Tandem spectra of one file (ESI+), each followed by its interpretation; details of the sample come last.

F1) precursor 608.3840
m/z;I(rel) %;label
87.0446;13;C4H7O2+
89.0602;100;C4H9O2+
117.0911;2;C6H13O2+
131.0708;5;
133.0860;71;C6H13O3+
175.0960;3;
177.1121;20;C8H17O4+
221.1381;3;C10H21O5+
591.3570;8;
Annotation: [M+NH4]+ of C26H54O14. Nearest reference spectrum HO-PEG13-OH, OCCOCCOCCOCCOCCOCCOCCOCCOCCOCCOCCOCCOCCO; the fit is partial, so an isomer is as likely. Elutes at 223 s.

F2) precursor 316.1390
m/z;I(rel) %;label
89.0601;9;C4H9O2+
149.0231;100;C8H5O3+
193.0493;37;
237.0753;4;
281.1016;11;C14H17O6+
Annotation: C14H22NO7+; most likely C14H18O7 as [M+NH4]+. No structure assigned. Elutes at 224 s.
Ranked candidates for C14H18O7 [M+NH4]+: 4-[2-[2-(2-hydroxyethoxy)ethoxy]ethoxycarbonyl]benzoic acid, O=C(O)c1ccc(C(=O)OCCOCCOCCO)cc1, p=0.08; 2-[2-[2-(2-hydroxyethoxy)ethoxy]ethoxycarbonyl]benzoic acid, O=C(O)c1ccccc1C(=O)OCCOCCOCCO, p=0.07; O=C(OCCO)c1ccccc1C(=O)OCCOCCO (in silico), p=0.04; not listed, p=0.81

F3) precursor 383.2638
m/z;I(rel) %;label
75.0446;68;C3H7O2+
85.0653;6;C5H9O+
91.0395;8;C3H7O3+
97.0652;26;C6H9O+
99.0808;29;C6H11O+
113.0600;33;C6H9O2+
115.0756;86;C6H11O2+
117.0911;21;C6H13O2+
133.0859;100;C6H13O3+
173.1171;51;C9H17O3+
191.1277;43;C9H19O4+
249.1695;11;C12H25O5+
307.2100;6;
383.2650;13;precursor
Annotation: C18H39O8+; most likely C18H38O8 as [M+H]+. No structure assigned. Class: Organooxygen compounds. Elutes at 231 s.

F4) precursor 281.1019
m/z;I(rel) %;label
89.0602;20;C4H9O2+
133.0860;8;C6H13O3+
149.0233;35;C8H5O3+
151.0578;3;
152.0708;2;
165.0367;8;
170.1090;3;
193.0496;100;C10H9O4+
209.1184;2;
217.1041;11;
237.0753;2;
238.1106;2;
263.1837;8;
281.1004;19;precursor
Annotation: Ion formula C14H17O6+; adduct and structure open. Elutes at 232 s.
Ranked candidates for C14H18O7 [M+H-H2O]+: 2-[2-[2-(2-hydroxyethoxy)ethoxy]ethoxycarbonyl]benzoic acid, O=C(O)c1ccccc1C(=O)OCCOCCOCCO, p=0.30; 4-[2-[2-(2-hydroxyethoxy)ethoxy]ethoxycarbonyl]benzoic acid, O=C(O)c1ccc(C(=O)OCCOCCOCCO)cc1, p=0.05; O=C(OCCO)c1ccccc1C(=O)OCCOCCO (in silico), p=0.04; not listed, p=0.61

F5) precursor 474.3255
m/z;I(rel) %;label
87.0446;11;C4H7O2+
89.0602;100;C4H9O2+
103.0757;9;C5H11O2+
131.0701;4;
133.0859;68;C6H13O3+
147.1017;11;C7H15O3+
149.0232;4;
177.1121;16;C8H17O4+
191.1273;6;C9H19O4+
193.0494;9;C10H9O4+
235.1535;4;
237.0755;5;
406.2502;8;
457.2998;7;
Annotation: C21H48NO10+; most likely C21H44O10 as [M+NH4]+. No structure assigned. Class: Organooxygen compounds. Elutes at 235 s.
Ranked candidates for C21H44O10 [M+NH4]+: CCOCCOCCOCCOCCOCCOCCOCCOCCOCCOC, p=0.12; not listed, p=0.88

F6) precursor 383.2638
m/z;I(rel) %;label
75.0447;81;C3H7O2+
91.0395;8;C3H7O3+
97.0652;23;C6H9O+
99.0808;29;C6H11O+
113.0599;33;C6H9O2+
115.0756;76;C6H11O2+
117.0912;32;C6H13O2+
133.0859;100;C6H13O3+
173.1171;51;C9H17O3+
191.1276;43;C9H19O4+
249.1695;15;C12H25O5+
307.2117;5;C15H31O6+
325.2215;5;
383.2640;16;precursor
Annotation: C18H39O8+; most likely C18H38O8 as [M+H]+. No structure assigned. Elutes at 237 s.

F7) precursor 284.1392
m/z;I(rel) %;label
130.0652;100;C9H8N+ indolylmethyl (quinolinium)
132.0807;7;C9H10N+ from *Cc1c[nH]c2ccccc12
159.0916;2;C10H11N2+ tryptophan immonium
170.0599;12;C11H8NO+
284.1391;23;precursor
Annotation: cyclo(L-Trp-L-Pro), C16H17N3O2, [M+H]+, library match (level 2). SMILES O=C1NC(Cc2c[nH]c3ccccc23)C(=O)N2CCCC12 Isomers are not excluded. Elutes at 242 s.

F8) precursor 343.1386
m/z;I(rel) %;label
89.0602;28;C4H9O2+
144.0441;3;
149.0233;100;C8H5O3+
193.0495;16;C10H9O4+
216.9818;2;
237.0754;12;C12H13O5+
255.0861;22;C12H15O6+
278.9823;4;
281.1017;61;C14H17O6+
343.1350;5;
Annotation: C16H23O8+; most likely C16H22O8 as [M+H]+. No structure assigned. Elutes at 242 s.
Ranked candidates for C16H22O8 [M+H]+: bis[2-(2-hydroxyethoxy)ethyl] benzene-1,3-dicarboxylate, O=C(OCCOCCO)c1cccc(C(=O)OCCOCCO)c1, p=0.11; bis[2-(2-hydroxyethoxy)ethyl] benzene-1,4-dicarboxylate, O=C(OCCOCCO)c1ccc(C(=O)OCCOCCO)cc1, p=0.10; not listed, p=0.79

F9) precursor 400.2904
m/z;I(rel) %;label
75.0446;63;C3H7O2+
91.0394;8;C3H7O3+
97.0652;17;C6H9O+
99.0808;23;C6H11O+
113.0599;27;C6H9O2+
115.0755;63;C6H11O2+
117.0911;36;C6H13O2+
133.0859;100;C6H13O3+
173.1171;54;C9H17O3+
191.1276;47;C9H19O4+
249.1693;24;
307.2111;10;C15H31O6+
325.2217;11;C15H33O7+
383.2634;72;C18H39O8+
Annotation: C18H42NO8+; most likely C18H38O8 as [M+NH4]+. No structure assigned. Elutes at 246 s.

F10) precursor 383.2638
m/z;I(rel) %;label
75.0447;77;C3H7O2+
91.0393;8;C3H7O3+
97.0652;20;C6H9O+
99.0808;26;C6H11O+
113.0599;26;C6H9O2+
115.0756;72;C6H11O2+
117.0912;39;C6H13O2+
133.0859;100;C6H13O3+
173.1171;51;C9H17O3+
191.1276;33;C9H19O4+
249.1697;17;C12H25O5+
307.2100;6;
325.2215;8;C15H33O7+
383.2644;21;precursor
Annotation: C18H39O8+; most likely C18H38O8 as [M+H]+. No structure assigned. Elutes at 247 s.

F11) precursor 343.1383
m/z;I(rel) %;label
89.0602;26;C4H9O2+
149.0233;100;C8H5O3+
193.0494;22;C10H9O4+
237.0753;14;C12H13O5+
255.0860;25;C12H15O6+
278.9817;2;
281.1017;86;C14H17O6+
343.1357;36;precursor
Annotation: C16H23O8+; most likely C16H22O8 as [M+H]+. No structure assigned. Elutes at 248 s.
Ranked candidates for C16H22O8 [M+H]+: bis[2-(2-hydroxyethoxy)ethyl] benzene-1,3-dicarboxylate, O=C(OCCOCCO)c1cccc(C(=O)OCCOCCO)c1, p=0.11; bis[2-(2-hydroxyethoxy)ethyl] benzene-1,4-dicarboxylate, O=C(OCCOCCO)c1ccc(C(=O)OCCOCCO)cc1, p=0.10; not listed, p=0.79

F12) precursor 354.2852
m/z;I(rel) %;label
87.0445;3;
89.0603;3;
99.0808;4;C6H11O+
101.0965;3;
115.0755;9;C6H11O2+
117.0912;100;C6H13O2+
133.0861;3;
175.1328;46;C9H19O3+
193.1434;4;C9H21O4+
225.1478;2;
233.1745;10;
251.1853;2;
309.2273;73;C15H33O6+
Annotation: C17H40NO6+; most likely C17H36O6 as [M+NH4]+. No structure assigned. Elutes at 249 s.
Ranked candidates for C17H36O6 [M+NH4]+: CCOCC(C)OCC(C)OCC(C)OCC(C)OCC(C)O, p=0.43; CCOC(C)COC(C)COC(C)COC(C)COC(C)CO, p=0.11; CCOCCCOCCCOCCCOCCCOCCCO (in silico), p=0.03; not listed, p=0.43

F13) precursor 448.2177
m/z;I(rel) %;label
89.0602;70;C4H9O2+
133.0859;17;C6H13O3+
149.0233;100;C8H5O3+
177.1121;14;C8H17O4+
193.0496;9;C10H9O4+
195.1227;3;
237.0756;10;C12H13O5+
281.1017;6;
325.1278;21;
Annotation: C20H34NO10+; most likely C20H30O10 as [M+NH4]+. No structure assigned. Elutes at 251 s.
Ranked candidates for C20H30O10 [M+NH4]+: O=C(OCCOCCOCCO)c1ccccc1C(=O)OCCOCCOCCO, p=0.43; O=C(OCCOCCOCCO)c1ccc(C(=O)OCCOCCOCCO)cc1, p=0.06; O=C(OCCOCCO)c1ccccc1C(=O)OCCOCCOCCOCCO (in silico), p=0.05; not listed, p=0.46

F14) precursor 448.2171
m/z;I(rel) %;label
87.0445;10;C4H7O2+
89.0236;3;
89.0602;69;C4H9O2+
133.0859;19;C6H13O3+
145.0681;4;
149.0233;100;C8H5O3+
177.1123;12;C8H17O4+
193.0495;27;C10H9O4+
195.1225;4;
237.0757;21;C12H13O5+
281.1020;95;
325.1283;19;
366.1550;26;C18H24NO7+
448.2231;12;precursor
Annotation: Ion formula C20H34NO10+; adduct and structure open. Elutes at 256 s.

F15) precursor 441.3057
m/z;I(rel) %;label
75.0447;76;C3H7O2+
91.0395;9;C3H7O3+
97.0652;25;C6H9O+
99.0808;33;C6H11O+
113.0599;34;C6H9O2+
115.0756;81;C6H11O2+
117.0912;44;C6H13O2+
133.0859;100;C6H13O3+
173.1172;61;C9H17O3+
175.1330;5;C9H19O3+
191.1277;45;C9H19O4+
249.1694;16;C12H25O5+
307.2113;8;C15H31O6+
441.3051;7;precursor
Annotation: C21H45O9+; most likely C21H44O9 as [M+H]+. No structure assigned. Class: Organooxygen compounds. Elutes at 257 s.

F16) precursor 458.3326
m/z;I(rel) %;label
75.0447;64;C3H7O2+
91.0394;6;C3H7O3+
97.0652;20;C6H9O+
99.0809;28;C6H11O+
113.0600;32;C6H9O2+
115.0756;74;C6H11O2+
117.0912;41;C6H13O2+
133.0860;100;C6H13O3+
173.1172;62;C9H17O3+
175.1329;9;C9H19O3+
191.1278;60;C9H19O4+
249.1696;25;C12H25O5+
307.2114;15;
441.3058;46;C21H45O9+
Annotation: C21H48NO9+; most likely C21H44O9 as [M+NH4]+. No structure assigned. Elutes at 262 s.

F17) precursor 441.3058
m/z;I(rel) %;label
75.0447;74;C3H7O2+
91.0395;9;C3H7O3+
97.0652;25;C6H9O+
99.0809;30;C6H11O+
113.0600;36;C6H9O2+
115.0756;84;C6H11O2+
117.0912;41;C6H13O2+
133.0860;100;C6H13O3+
173.1172;63;C9H17O3+
175.1328;6;C9H19O3+
191.1278;44;C9H19O4+
249.1695;18;C12H25O5+
307.2111;7;C15H31O6+
441.3065;10;precursor
Annotation: C21H45O9+; most likely C21H44O9 as [M+H]+. No structure assigned. Elutes at 262 s.

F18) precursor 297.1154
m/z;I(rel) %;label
137.0418;5;C8H9S+
141.0697;4;
142.0777;4;
151.0211;4;
165.0368;28;C9H9OS+
166.0081;6;
169.1010;4;
170.1088;28;C13H14+•
181.0316;66;C9H9O2S+
216.0966;8;
218.0757;4;
233.0991;100;C14H17OS+
279.1046;53;C15H19O3S+
297.1148;7;precursor
Annotation: Ion formula C15H21O4S+; adduct and structure open. Class: Organooxygen compounds. Elutes at 264 s.

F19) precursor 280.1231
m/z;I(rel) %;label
196.0650;100;C7H10N5S+
208.0649;4;
245.0852;6;C12H13N4S+
262.1119;15;C12H16N5S+
280.1222;22;precursor
Annotation: C12H18N5OS+; most likely C12H17N5OS as [M+H]+. No structure assigned. Elutes at 266 s.
Ranked candidates for C12H17N5OS [M+H]+: CSc1nc(NCC=C(C)CO)c2c(ncn2C)n1, p=0.19; CSc1nc(NCC=C(C)CO)c2ncn(C)c2n1 (in silico), p=0.06; CSc1nc(N(C)CC=C(C)CO)c2[nH]cnc2n1 (in silico), p=0.04; not listed, p=0.71

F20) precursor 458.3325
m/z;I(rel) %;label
75.0446;64;C3H7O2+
91.0394;8;C3H7O3+
97.0652;19;C6H9O+
99.0808;28;C6H11O+
113.0599;33;C6H9O2+
115.0756;75;C6H11O2+
117.0912;43;C6H13O2+
133.0859;100;C6H13O3+
173.1171;64;C9H17O3+
175.1327;10;C9H19O3+
191.1276;57;C9H19O4+
249.1694;26;C12H25O5+
307.2113;15;
441.3054;48;C21H45O9+
Annotation: C21H48NO9+; most likely C21H44O9 as [M+NH4]+. No structure assigned. Class: Organooxygen compounds. Elutes at 268 s.

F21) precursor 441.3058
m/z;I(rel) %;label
75.0447;76;C3H7O2+
91.0395;10;C3H7O3+
97.0651;23;C6H9O+
99.0808;30;C6H11O+
113.0599;33;C6H9O2+
115.0756;78;C6H11O2+
117.0911;47;C6H13O2+
133.0859;100;C6H13O3+
173.1171;55;C9H17O3+
191.1276;39;C9H19O4+
249.1690;14;
307.2113;7;C15H31O6+
372.0999;14;
441.3051;9;precursor
Annotation: C21H45O9+; most likely C21H44O9 as [M+H]+. No structure assigned. Class: Organooxygen compounds. Elutes at 268 s.

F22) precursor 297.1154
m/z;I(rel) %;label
87.0445;12;C4H7O2+
137.0418;6;C8H9S+
141.0695;4;C11H9+
142.0776;3;
165.0367;25;C9H9OS+
166.0081;6;
170.1088;28;C13H14+•
181.0316;63;C9H9O2S+
216.0966;7;
218.0759;4;
233.0992;100;C14H17OS+
237.1595;6;
279.1046;54;C15H19O3S+
297.1127;6;precursor
Annotation: C15H21O4S+; most likely C15H20O4S as [M+H]+. No structure assigned. Elutes at 270 s.

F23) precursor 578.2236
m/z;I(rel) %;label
88.0762;15;C4H10NO+
89.0602;19;C4H9O2+
149.0233;65;C8H5O3+
193.0495;32;C10H9O4+
218.0801;9;
236.0914;45;C12H14NO4+
237.0750;6;
262.1077;5;C14H16NO4+
280.1179;21;C14H18NO5+
281.1022;18;C14H17O6+
324.1438;100;C16H22NO6+
472.1606;23;C24H26NO9+
560.2111;52;
578.2181;5;precursor
Annotation: C28H36NO12+; most likely C28H35NO12 as [M+H]+. No structure assigned. Elutes at 270 s.

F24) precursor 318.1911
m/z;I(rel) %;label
97.0652;5;C6H9O+
111.0443;3;
139.0154;8;
169.0858;5;C9H13O3+
195.1012;4;
197.1172;4;C11H17O3+
219.1379;3;
221.1532;3;
223.1327;100;C13H19O3+
239.1639;4;
247.1326;15;C15H19O3+
265.1432;54;C15H21O4+
273.0650;3;
283.1536;21;C15H23O5+
Annotation: C15H28NO6+; most likely C15H24O6 as [M+NH4]+. No structure assigned. Elutes at 273 s.

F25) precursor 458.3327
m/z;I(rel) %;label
75.0447;58;C3H7O2+
97.0653;19;C6H9O+
99.0808;27;C6H11O+
113.0599;31;C6H9O2+
115.0756;73;C6H11O2+
117.0912;43;C6H13O2+
133.0859;100;C6H13O3+
173.1172;63;C9H17O3+
175.1330;10;C9H19O3+
191.1277;58;C9H19O4+
249.1695;29;C12H25O5+
307.2111;17;
383.2634;10;C18H39O8+
441.3057;54;C21H45O9+
Annotation: C21H48NO9+; most likely C21H44O9 as [M+NH4]+. No structure assigned. Class: Organooxygen compounds. Elutes at 274 s.

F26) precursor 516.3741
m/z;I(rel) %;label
75.0446;59;C3H7O2+
97.0652;22;C6H9O+
99.0808;30;C6H11O+
113.0600;35;C6H9O2+
115.0756;83;C6H11O2+
117.0912;53;C6H13O2+
133.0859;100;C6H13O3+
173.1171;73;C9H17O3+
175.1327;13;C9H19O3+
191.1276;64;C9H19O4+
231.1588;8;C12H23O4+
249.1694;30;C12H25O5+
307.2112;17;
499.3474;33;C24H51O10+
Annotation: C24H54NO10+; most likely C24H50O10 as [M+NH4]+. No structure assigned. Elutes at 279 s.

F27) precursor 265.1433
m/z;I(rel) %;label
95.0860;5;C7H11+
97.0652;6;C6H9O+
111.0445;6;C6H7O2+
123.0806;3;
125.0962;4;
137.0459;9;
169.0860;7;C9H13O3+
175.1116;2;
197.1168;3;
219.1374;4;
220.1773;3;
223.1328;100;C13H19O3+
247.1326;15;C15H19O3+
265.1432;17;precursor
Annotation: Ion formula C15H21O4+; adduct and structure open. Elutes at 280 s.

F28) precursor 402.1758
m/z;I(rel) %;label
87.0445;100;C4H7O2+
89.0601;19;C4H9O2+
131.0702;19;C6H11O3+
149.0232;62;C8H5O3+
237.0753;5;C12H13O5+
279.0860;6;
Annotation: C18H28NO9+; most likely C18H24O9 as [M+NH4]+. No structure assigned. Class: Benzene and substituted derivatives. Elutes at 280 s.
Ranked candidates for C18H24O9 [M+NH4]+: CC(=O)OCCOCCOC(=O)c1ccccc1C(=O)OCCOCCO (in silico), p=0.20; not listed, p=0.80

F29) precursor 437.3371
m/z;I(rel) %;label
87.0445;2;
147.0804;4;
161.0959;19;C11H13O+
175.1116;8;C12H15O+
189.1272;6;C13H17O+
203.1429;2;
245.1897;4;C17H25O+
290.2475;100;C19H32NO+
392.2791;24;C23H38NO4+
Annotation: Formula C25H44N2O4 ([M+H]+), rings plus double bonds: 5. No structure assigned. Elutes at 281 s.

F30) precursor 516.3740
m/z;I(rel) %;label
75.0446;57;C3H7O2+
97.0652;22;C6H9O+
99.0808;28;C6H11O+
113.0599;35;C6H9O2+
115.0756;84;C6H11O2+
117.0912;48;C6H13O2+
133.0859;100;C6H13O3+
173.1171;71;C9H17O3+
175.1328;11;C9H19O3+
191.1276;67;C9H19O4+
249.1693;32;C12H25O5+
307.2112;20;
365.2535;10;
499.3473;36;C24H51O10+
Annotation: C24H54NO10+; most likely C24H50O10 as [M+NH4]+. No structure assigned. Elutes at 284 s.

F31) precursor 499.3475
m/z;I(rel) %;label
75.0446;65;C3H7O2+
91.0393;8;C3H7O3+
97.0652;25;C6H9O+
99.0808;29;C6H11O+
113.0600;36;C6H9O2+
115.0756;86;C6H11O2+
117.0912;48;C6H13O2+
133.0859;100;C6H13O3+
173.1172;61;C9H17O3+
175.1328;10;C9H19O3+
191.1277;43;C9H19O4+
231.1594;5;C12H23O4+
249.1695;15;C12H25O5+
307.2110;8;C15H31O6+
Annotation: C24H51O10+; most likely C24H50O10 as [M+H]+. No structure assigned. Elutes at 285 s.

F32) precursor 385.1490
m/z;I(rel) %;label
87.0446;100;C4H7O2+
89.0602;15;C4H9O2+
90.9771;2;
117.0912;4;
118.0946;3;
131.0704;12;C6H11O3+
144.0806;4;
149.0233;52;C8H5O3+
174.1125;10;
216.1416;7;
368.2726;3;
Annotation: C18H25O9+; most likely C18H24O9 as [M+H]+. No structure assigned. Elutes at 287 s.
Ranked candidates for C18H24O9 [M+H]+: CC(=O)OCCOCCOCCOCCOC(=O)c1ccccc1C(=O)O (in silico), p=0.08; CC(=O)OCCOCCOC(=O)c1ccccc1C(=O)OCCOCCO (in silico), p=0.08; not listed, p=0.84

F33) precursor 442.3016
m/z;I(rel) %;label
75.0447;6;C3H7O2+
87.0445;5;C4H7O2+
99.0808;6;C6H11O+
101.0601;100;C5H9O2+
113.0599;5;C6H9O2+
115.0756;12;C6H11O2+
117.0550;5;C5H9O3+
117.0912;6;C6H13O2+
133.0859;8;C6H13O3+
152.0567;5;C4H10NO5+
173.1171;11;C9H17O3+
175.0963;4;
191.1277;5;C9H19O4+
425.2742;6;C20H41O9+
Annotation: C20H44NO9+; most likely C20H40O9 as [M+NH4]+. No structure assigned. Elutes at 288 s.

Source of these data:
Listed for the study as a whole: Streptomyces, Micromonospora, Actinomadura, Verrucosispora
Instrument: Q Exactive
Material: bacterial culture crude extract
Time: 7 days
Strain: PTE-011
Method: Q Exactive, C18, positive mode
Medium: medium A1
Extract: ethyl acetate
Project: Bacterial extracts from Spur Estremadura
